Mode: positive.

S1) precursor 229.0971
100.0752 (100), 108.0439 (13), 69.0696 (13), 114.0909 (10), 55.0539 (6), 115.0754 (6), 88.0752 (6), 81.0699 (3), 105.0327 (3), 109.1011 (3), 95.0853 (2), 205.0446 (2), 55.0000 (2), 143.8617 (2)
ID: Formula only (level 4): ion C13H13N2O2+; adduct uncertain. It comes off at 85 s.
Assigned peaks: 108.0439: C6H6NO+ (loss of C7H7NO); 69.0696: C5H9+ (loss of C8H4N2O2); 55.0539: C4H7+ (loss of C9H6N2O2)

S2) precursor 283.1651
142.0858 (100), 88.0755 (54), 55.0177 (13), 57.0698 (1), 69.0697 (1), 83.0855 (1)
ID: Best ion formula, uncertain: C14H23N2O4+. Confidence 0.74. It comes off at 88 s.
Assigned peaks: 142.0858: C7H12NO2+ (loss of C7H11NO2); 88.0755: C4H10NO+ (loss of C10H13NO3); 55.0177: C3H3O+

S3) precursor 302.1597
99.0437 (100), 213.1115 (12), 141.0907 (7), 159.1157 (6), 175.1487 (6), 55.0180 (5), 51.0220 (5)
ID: Likely formula C14H20O6 ([M+NH4]+, ion C14H24NO6+). Confidence 0.96. It comes off at 98 s.
Assigned peaks: 213.1115: C11H17O4+ (loss of C3H7NO2); 159.1157: C12H15+ (loss of C2H9NO6); 141.0907: C8H13O2+ (loss of C6H11NO4); 99.0437: C5H7O2+; 55.0180: C3H3O+; 51.0220: C4H3+

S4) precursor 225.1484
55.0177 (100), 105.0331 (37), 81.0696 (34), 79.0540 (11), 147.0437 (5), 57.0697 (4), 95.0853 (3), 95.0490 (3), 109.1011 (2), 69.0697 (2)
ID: The ion is C13H21O3+. Confidence 0.99. It comes off at 104 s.
Assigned peaks: 105.0331: C7H5O+ (loss of C6H16O2); 81.0696: C6H9+ (loss of C7H12O3); 79.0540: C6H7+ (loss of C7H14O3); 55.0177: C3H3O+ (loss of C10H18O2)

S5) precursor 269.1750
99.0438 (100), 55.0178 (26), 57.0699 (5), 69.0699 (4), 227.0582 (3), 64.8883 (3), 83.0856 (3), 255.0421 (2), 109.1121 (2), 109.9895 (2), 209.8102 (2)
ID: The ion is C15H25O4+. Confidence 0.99. It comes off at 106 s.
Assigned peaks: 99.0438: C5H7O2+ (loss of C10H18O2); 57.0699: C4H9+; 55.0178: C3H3O+

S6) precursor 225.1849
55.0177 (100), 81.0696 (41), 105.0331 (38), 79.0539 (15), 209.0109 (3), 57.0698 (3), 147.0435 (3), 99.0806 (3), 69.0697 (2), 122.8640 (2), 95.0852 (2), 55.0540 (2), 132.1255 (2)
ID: The ion is C14H25O2+. Confidence 1.00. It comes off at 119 s.
Assigned peaks: 81.0696: C6H9+ (loss of C8H16O2); 79.0539: C6H7+ (loss of C8H18O2); 55.0177: C3H3O+ (loss of C11H22O)

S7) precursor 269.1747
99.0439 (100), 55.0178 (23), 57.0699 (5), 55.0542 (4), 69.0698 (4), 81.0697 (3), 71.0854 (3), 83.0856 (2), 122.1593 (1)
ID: The ion is C15H25O4+. Confidence 0.99. It comes off at 130 s.
Assigned peaks: 99.0439: C5H7O2+ (loss of C10H18O2); 57.0699: C4H9+; 55.0542: C4H7+; 55.0178: C3H3O+

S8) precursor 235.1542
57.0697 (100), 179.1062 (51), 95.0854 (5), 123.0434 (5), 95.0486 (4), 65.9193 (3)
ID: Likely formula C11H22O5 ([M+H]+, ion C11H23O5+). Confidence 0.85. It comes off at 133 s.
Assigned peaks: 123.0434: C7H7O2+ (loss of C4H16O3); 95.0854: C7H11+ (loss of C4H12O5); 57.0697: C4H9+ (loss of C7H14O5)

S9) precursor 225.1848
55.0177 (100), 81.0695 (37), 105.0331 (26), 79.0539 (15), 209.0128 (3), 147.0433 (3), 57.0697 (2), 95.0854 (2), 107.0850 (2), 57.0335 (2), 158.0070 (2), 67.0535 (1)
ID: The ion is C14H25O2+. Confidence 1.00. It comes off at 154 s.
Assigned peaks: 81.0695: C6H9+ (loss of C8H16O2); 79.0539: C6H7+ (loss of C8H18O2); 55.0177: C3H3O+ (loss of C11H22O)

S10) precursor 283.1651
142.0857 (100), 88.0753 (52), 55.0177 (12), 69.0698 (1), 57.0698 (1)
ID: Best ion formula, uncertain: C14H23N2O4+. Confidence 0.74. It comes off at 185 s.
Assigned peaks: 142.0857: C7H12NO2+ (loss of C7H11NO2); 88.0753: C4H10NO+ (loss of C10H13NO3); 55.0177: C3H3O+

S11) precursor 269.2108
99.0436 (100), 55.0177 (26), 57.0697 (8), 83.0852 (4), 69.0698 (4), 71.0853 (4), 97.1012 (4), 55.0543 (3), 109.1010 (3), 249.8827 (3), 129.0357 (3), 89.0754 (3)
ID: The ion is C16H29O3+. Confidence 0.99. It comes off at 205 s.
Assigned peaks: 99.0436: C5H7O2+ (loss of C11H22O); 57.0697: C4H9+; 55.0177: C3H3O+

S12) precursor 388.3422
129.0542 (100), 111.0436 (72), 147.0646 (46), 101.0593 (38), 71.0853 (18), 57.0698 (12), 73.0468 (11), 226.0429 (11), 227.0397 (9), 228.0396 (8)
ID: Di(2-ethylhexyl) adipate, CCCCC(CC)COC(=O)CCCCC(=O)OCC(CC)CCCC or a close isomer (C22H42O4, [M+NH4]+). Class: Fatty Acyls. Confidence 0.93. It comes off at 245 s.
Structure candidates for C22H42O4 [M+NH4]+, most likely first: 46% Di(2-ethylhexyl) adipate, CCCCC(CC)COC(=O)CCCCC(=O)OCC(CC)CCCC; 54% not listed
Assigned peaks: 147.0646: C6H11O4+; 129.0542: C6H9O3+; 111.0436: C6H7O2+; 101.0593: C5H9O2+; 71.0853: C5H11+; 57.0698: C4H9+

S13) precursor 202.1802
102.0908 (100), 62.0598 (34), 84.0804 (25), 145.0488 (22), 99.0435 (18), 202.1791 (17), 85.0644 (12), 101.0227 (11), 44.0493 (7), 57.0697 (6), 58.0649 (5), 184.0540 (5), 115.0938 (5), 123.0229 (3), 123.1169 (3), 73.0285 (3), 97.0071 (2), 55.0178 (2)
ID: [M+H]+ of C11H23NO2. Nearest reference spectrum 4-Hydroxy-1-(2-hydroxyethyl)-2,2,6,6-tetramethylpiperidine, CC1(C)CC(O)CC(C)(C)N1CCO; the fit is partial, so an isomer is as likely. It comes off at 309 s.
Assigned peaks: 202.1791: C11H24NO2+ precursor; 123.1169: C9H15+ (loss of C2H9NO2); 102.0908: C5H12NO+ (loss of C6H12O); 85.0644: C5H9O+ (loss of C6H15NO); 84.0804: C5H10N+ (loss of C6H14O2); 62.0598: C2H8NO+ (loss of C9H16O); 58.0649: C3H8N+ (loss of C8H16O2); 57.0697: C4H9+ (loss of C7H15NO2); 44.0493: C2H6N+ (loss of C9H18O2)

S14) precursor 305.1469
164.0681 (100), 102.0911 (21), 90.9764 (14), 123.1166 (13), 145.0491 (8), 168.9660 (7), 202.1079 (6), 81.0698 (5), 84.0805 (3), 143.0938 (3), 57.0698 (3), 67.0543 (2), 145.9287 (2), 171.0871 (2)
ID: The ion is C14H22N2NaO4+. Confidence 0.98. It comes off at 329 s.
Assigned peaks: 164.0681: C7H11NNaO2+ (loss of C7H11NO2); 145.0491: C6H9O4+ (loss of C8H13N2Na); 123.1166: C9H15+ (loss of C5H7N2NaO4); 102.0911: C5H12NO+; 81.0698: C6H9+

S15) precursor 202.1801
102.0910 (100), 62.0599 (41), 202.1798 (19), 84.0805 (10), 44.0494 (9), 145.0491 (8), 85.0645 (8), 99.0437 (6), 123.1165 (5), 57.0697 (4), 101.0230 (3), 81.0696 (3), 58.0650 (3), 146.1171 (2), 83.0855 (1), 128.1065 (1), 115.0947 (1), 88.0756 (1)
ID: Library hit: 4-Hydroxy-1-(2-hydroxyethyl)-2,2,6,6-tetramethylpiperidine; C11H23NO2; [M+H]+; CC1(C)CC(O)CC(C)(C)N1CCO. It comes off at 365 s.
Assigned peaks: 202.1798: C11H24NO2+ precursor; 123.1165: C9H15+ (loss of C2H9NO2); 102.0910: C5H12NO+ (loss of C6H12O); 85.0645: C5H9O+ (loss of C6H15NO); 84.0805: C5H10N+ tetrahydropyridinium (piperidine type); 83.0855: C6H11+ (loss of C5H13NO2); 81.0696: C6H9+ (loss of C5H15NO2); 62.0599: C2H8NO+ (loss of C9H16O); 58.0650: C3H8N+ (loss of C8H16O2); 57.0697: C4H9+ (loss of C7H15NO2); 44.0494: C2H6N+ (loss of C9H18O2)

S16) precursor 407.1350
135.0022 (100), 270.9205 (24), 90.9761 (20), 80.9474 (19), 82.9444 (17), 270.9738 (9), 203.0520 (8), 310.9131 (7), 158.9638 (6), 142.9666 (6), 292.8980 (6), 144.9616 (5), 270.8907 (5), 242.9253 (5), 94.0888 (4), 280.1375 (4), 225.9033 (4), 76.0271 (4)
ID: No confident match or formula. It comes off at 380 s.

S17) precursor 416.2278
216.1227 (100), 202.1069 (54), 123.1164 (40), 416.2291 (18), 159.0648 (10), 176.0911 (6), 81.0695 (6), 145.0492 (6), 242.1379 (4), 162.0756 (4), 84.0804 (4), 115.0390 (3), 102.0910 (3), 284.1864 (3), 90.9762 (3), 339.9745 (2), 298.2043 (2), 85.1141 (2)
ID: Likely formula C20H33NO8 ([M+H]+, ion C20H34NO8+). Confidence 0.94. It comes off at 380 s.
Assigned peaks: 416.2291: C20H34NO8+ precursor; 242.1379: C12H20NO4+ (loss of C8H14O4); 216.1227: C10H18NO4+; 202.1069: C9H16NO4+; 176.0911: C7H14NO4+; 159.0648: C7H11O4+; 145.0492: C6H9O4+; 123.1164: C9H15+; 81.0695: C6H9+

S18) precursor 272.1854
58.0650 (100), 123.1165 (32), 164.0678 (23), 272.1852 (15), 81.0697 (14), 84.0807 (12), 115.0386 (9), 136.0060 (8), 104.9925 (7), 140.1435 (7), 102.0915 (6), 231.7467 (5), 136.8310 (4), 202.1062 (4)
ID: Likely formula C14H25NO4 ([M+H]+, ion C14H26NO4+). Class: Fatty Acyls. Confidence 0.95. It comes off at 381 s.
Structure candidates for C14H25NO4 [M+H]+, most likely first: 25% COC(=O)CCC(=O)OC1CC(C)(C)NC(C)(C)C1; 23% CC1(C)CC(OC(=O)CCCC(=O)O)CC(C)(C)N1; 4% CC(CC(=O)OC1CC(C)(C)NC(C)(C)C1)C(=O)O; 48% not listed
Assigned peaks: 272.1852: C14H26NO4+ precursor; 202.1062: C9H16NO4+ (loss of C5H10); 140.1435: C9H18N+ (loss of C5H8O4); 123.1165: C9H15+ (loss of C5H11NO4); 115.0386: C5H7O3+ (loss of C9H19NO); 102.0915: C5H12NO+ (loss of C9H14O3); 84.0807: C5H10N+ (loss of C9H16O4); 81.0697: C6H9+ (loss of C8H17NO4); 58.0650: C3H8N+

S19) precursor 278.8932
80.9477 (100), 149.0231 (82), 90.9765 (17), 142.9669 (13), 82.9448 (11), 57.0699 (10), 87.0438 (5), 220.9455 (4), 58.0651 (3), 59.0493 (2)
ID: Unknown. It comes off at 390 s.

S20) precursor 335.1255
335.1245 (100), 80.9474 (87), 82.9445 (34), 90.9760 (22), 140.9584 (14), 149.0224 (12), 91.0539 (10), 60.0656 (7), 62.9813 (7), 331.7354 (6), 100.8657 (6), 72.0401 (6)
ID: Unassigned. It comes off at 392 s.

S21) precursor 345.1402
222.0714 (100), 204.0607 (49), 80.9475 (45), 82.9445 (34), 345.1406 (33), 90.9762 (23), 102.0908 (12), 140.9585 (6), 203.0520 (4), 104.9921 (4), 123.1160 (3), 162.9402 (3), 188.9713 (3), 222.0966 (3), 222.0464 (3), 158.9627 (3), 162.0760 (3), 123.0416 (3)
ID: No annotation. It comes off at 393 s.

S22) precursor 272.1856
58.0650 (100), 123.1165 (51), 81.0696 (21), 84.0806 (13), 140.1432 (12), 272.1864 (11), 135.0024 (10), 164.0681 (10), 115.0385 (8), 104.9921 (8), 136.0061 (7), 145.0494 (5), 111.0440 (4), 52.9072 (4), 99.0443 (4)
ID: Likely formula C14H25NO4 ([M+H]+, ion C14H26NO4+). Class: Fatty Acyls. Confidence 0.96. It comes off at 405 s.
Structure candidates for C14H25NO4 [M+H]+, most likely first: 25% COC(=O)CCC(=O)OC1CC(C)(C)NC(C)(C)C1; 23% CC1(C)CC(OC(=O)CCCC(=O)O)CC(C)(C)N1; 4% CC(CC(=O)OC1CC(C)(C)NC(C)(C)C1)C(=O)O; 48% not listed
Assigned peaks: 272.1864: C14H26NO4+ precursor; 145.0494: C6H9O4+ (loss of C8H17N); 140.1432: C9H18N+ (loss of C5H8O4); 123.1165: C9H15+ (loss of C5H11NO4); 115.0385: C5H7O3+ (loss of C9H19NO); 111.0440: C6H7O2+ (loss of C8H19NO2); 99.0443: C5H7O2+ (loss of C9H19NO2); 84.0806: C5H10N+ (loss of C9H16O4); 81.0696: C6H9+ (loss of C8H17NO4); 58.0650: C3H8N+

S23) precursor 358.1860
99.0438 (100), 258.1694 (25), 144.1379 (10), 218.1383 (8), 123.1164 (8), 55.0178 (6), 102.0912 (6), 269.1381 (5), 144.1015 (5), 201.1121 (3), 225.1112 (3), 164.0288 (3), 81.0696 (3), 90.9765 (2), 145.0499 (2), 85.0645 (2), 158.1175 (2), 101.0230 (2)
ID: The ion is C17H28NO7+. Class: Carboxylic acids and derivatives. Confidence 0.99. It comes off at 406 s.
Assigned peaks: 269.1381: C14H21O5+ (loss of C3H7NO2); 258.1694: C13H24NO4+ (loss of C4H4O3); 218.1383: C10H20NO4+ (loss of C7H8O3); 123.1164: C9H15+; 99.0438: C5H7O2+; 55.0178: C3H3O+

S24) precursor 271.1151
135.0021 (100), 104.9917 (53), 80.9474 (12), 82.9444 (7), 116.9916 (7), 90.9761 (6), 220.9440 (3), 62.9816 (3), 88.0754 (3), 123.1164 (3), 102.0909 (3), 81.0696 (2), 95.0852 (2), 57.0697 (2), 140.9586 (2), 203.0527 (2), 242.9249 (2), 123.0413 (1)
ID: No confident match or formula. It comes off at 411 s.

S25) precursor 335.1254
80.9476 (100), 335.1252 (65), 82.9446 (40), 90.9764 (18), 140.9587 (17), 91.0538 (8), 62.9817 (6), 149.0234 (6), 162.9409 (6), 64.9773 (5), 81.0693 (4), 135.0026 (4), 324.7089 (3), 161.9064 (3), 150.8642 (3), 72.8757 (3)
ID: Unassigned. It comes off at 419 s.

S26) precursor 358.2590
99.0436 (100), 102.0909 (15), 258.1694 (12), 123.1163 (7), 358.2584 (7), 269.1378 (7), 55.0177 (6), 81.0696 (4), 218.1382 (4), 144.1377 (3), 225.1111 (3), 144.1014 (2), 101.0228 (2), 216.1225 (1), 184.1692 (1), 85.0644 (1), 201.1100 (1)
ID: Best ion formula, uncertain: C19H36NO5+. Confidence 0.81. It comes off at 420 s.
Assigned peaks: 358.2584: C19H36NO5+ precursor; 258.1694: C13H24NO4+ (loss of C6H12O); 123.1163: C9H15+; 102.0909: C5H12NO+; 99.0436: C5H7O2+; 55.0177: C3H3O+

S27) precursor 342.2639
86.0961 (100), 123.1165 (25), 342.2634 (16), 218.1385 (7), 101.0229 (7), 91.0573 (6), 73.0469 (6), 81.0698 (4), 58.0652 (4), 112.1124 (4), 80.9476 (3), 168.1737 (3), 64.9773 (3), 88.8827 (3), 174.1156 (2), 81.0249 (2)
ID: The ion is C19H36NO4+. Confidence 0.99. It comes off at 423 s.
Assigned peaks: 342.2634: C19H36NO4+ precursor; 218.1385: C10H20NO4+ (loss of C9H16); 123.1165: C9H15+; 101.0229: C4H5O3+; 86.0961: C5H12N+; 81.0698: C6H9+; 58.0652: C3H8N+

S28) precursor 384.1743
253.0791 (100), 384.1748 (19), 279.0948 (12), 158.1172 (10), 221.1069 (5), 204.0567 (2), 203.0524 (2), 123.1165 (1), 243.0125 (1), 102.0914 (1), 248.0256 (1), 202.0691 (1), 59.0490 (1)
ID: Quetiapine, OCCOCCN1CCN(C2=Nc3ccccc3Sc3ccccc32)CC1 or a close isomer (C21H25N3O2S, [M+H]+). Class: Benzothiazepines. Confidence 0.99. It comes off at 431 s.
Structure candidates for C21H25N3O2S [M+H]+, most likely first: 46% Quetiapine, OCCOCCN1CCN(C2=Nc3ccccc3Sc3ccccc32)CC1; 54% not listed
Assigned peaks: 384.1748: C21H26N3O2S+ precursor; 279.0948: C17H15N2S+ (loss of C4H11NO2); 253.0791: C15H13N2S+ (loss of C6H13NO2); 221.1069: C15H13N2+ (loss of C6H13NO2S); 158.1172: C8H16NO2+

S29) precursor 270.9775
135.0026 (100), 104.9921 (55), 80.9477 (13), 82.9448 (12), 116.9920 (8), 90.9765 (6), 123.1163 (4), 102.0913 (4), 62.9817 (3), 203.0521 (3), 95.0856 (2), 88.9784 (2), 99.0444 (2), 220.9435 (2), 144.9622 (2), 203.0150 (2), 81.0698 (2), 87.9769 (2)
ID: Unassigned. It comes off at 437 s.

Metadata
Source: Homo sapiens
Instrument: Orbitrap Eclipse
Study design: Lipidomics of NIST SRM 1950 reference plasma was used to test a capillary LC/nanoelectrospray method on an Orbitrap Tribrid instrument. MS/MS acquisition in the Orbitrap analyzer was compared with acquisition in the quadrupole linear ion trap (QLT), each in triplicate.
Preparation in this study: NIST SRM 1950 plasma lipid extract, capillary nanoLC, nanoelectrospray, Orbitrap Eclipse; data-dependent MS/MS acquired in Orbitrap or linear ion trap.
Material: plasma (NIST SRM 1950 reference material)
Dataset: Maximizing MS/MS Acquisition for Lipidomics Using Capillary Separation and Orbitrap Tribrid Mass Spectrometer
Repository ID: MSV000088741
